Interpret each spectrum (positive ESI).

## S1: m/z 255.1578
strong (>30%): 237.1482 [C14H21O3+ (H2O lost)] 177.1273 [C12H17O+ (C2H6O3 lost)] 95.0854 [C7H11+]
medium (5-30%): 255.1563 [precursor] 195.1378 [C12H19O2+ (C2H4O2 lost)] 191.1429 [C13H19O+ (CH2O2 + H2O lost)] 159.1167 [C12H15+ (C2H8O4 lost)] 149.1324 [C11H17+] 141.0545 [C7H9O3+] 125.0597 [C7H9O2+] 123.0803 [C8H11O+] 97.1011 [C7H13+] 95.0491 [C6H7O+] 81.0699 [C6H9+]
ID: Composition C14H23O4+; not identified further. Confidence 1.00. Retention time: 4.8 min.

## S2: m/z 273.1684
strong (>30%): 237.1480 [C14H21O3+ (2 H2O lost)] 195.1377 [C12H19O2+ (C2H6O3 lost)] 177.1276 [C12H17O+ (C2H8O4 lost)] 149.1325 [C11H17+] 95.0855 [C7H11+] 83.0492 [C5H7O+] 81.0699 [C6H9+]
medium (5-30%): 219.1372 [C14H19O2+ (3 H2O lost)] 213.1489 [C12H21O3+ (C2H4O2 lost)] 191.1428 [C13H19O+ (CH6O4 lost)] 159.1169 [C12H15+] 143.0702 [C7H11O3+] 113.0708 97.1011 [C7H13+]
ID: C14H25O5+; most likely C14H24O5 as [M+H]+. No structure assigned. Confidence 0.85. Retention time: 4.8 min.

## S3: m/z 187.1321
strong (>30%): 187.1329 [precursor] 131.1066 [C7H15O2+ (C3H4O lost)] 113.0960 [C7H13O+ (C3H6O2 lost)] 85.1011 [C6H13+] 57.0338 [C3H5O+]
medium (5-30%): 164.9840 95.0854 [C7H11+ (C3H8O3 lost)] 89.0596 [C4H9O2+ (C6H10O lost)] 88.0213 57.0702 [C4H9+]
weak (<5%): 149.1171 87.0441 83.0855 55.0547
ID: Composition C10H19O3+; not identified further. Confidence 1.00. Retention time: 4.9 min.

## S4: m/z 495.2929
strong (>30%): 303.1952 [C19H27O3+] 285.1844 [C19H25O2+] 267.1740 [C19H23O+]
medium (5-30%): 459.2743 [C27H39O6+ (2 H2O lost)] 255.2099 [C19H27+] 249.1638 [C19H21+] 239.1790 [C18H23+] 159.1165 [C12H15+] 147.1171 [C11H15+] 145.1012 [C11H13+] 127.0386 [C6H7O3+] 99.0439 [C5H7O2+]
weak (<5%): 495.2939 [precursor] 135.1171 [C10H15+]
ID: Composition C27H43O8+; not identified further. Likely class: Steroids and steroid derivatives. Confidence 0.94. Retention time: 5.0 min.

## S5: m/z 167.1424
strong (>30%): 167.1430 [precursor] 149.1324 [C11H17+ (H2O lost)] 84.9597 83.0855 [C6H11+ (C5H8O lost)] 69.0699 [C5H9+ (C6H10O lost)]
medium (5-30%): 144.0818 125.9535 121.1011 [C9H13+ (C2H6O lost)] 109.1011 [C8H13+ (C3H6O lost)] 107.0855 [C8H11+ (C3H8O lost)] 95.0854 [C7H11+ (C4H8O lost)] 93.0699 [C7H9+ (C4H10O lost)] 81.0698 [C6H9+ (C5H10O lost)] 57.0338 [C3H5O+]
ID: Composition C11H19O+; not identified further. Confidence 1.00. Retention time: 5.0 min.

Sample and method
Source: Ceratotherium simum
Acquired on: Q Exactive
Extract: 50% methanol
Method: LC-MS/MS, Q Exactive, DDA
Material: feces
Title: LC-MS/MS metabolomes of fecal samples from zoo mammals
Keywords: Feces
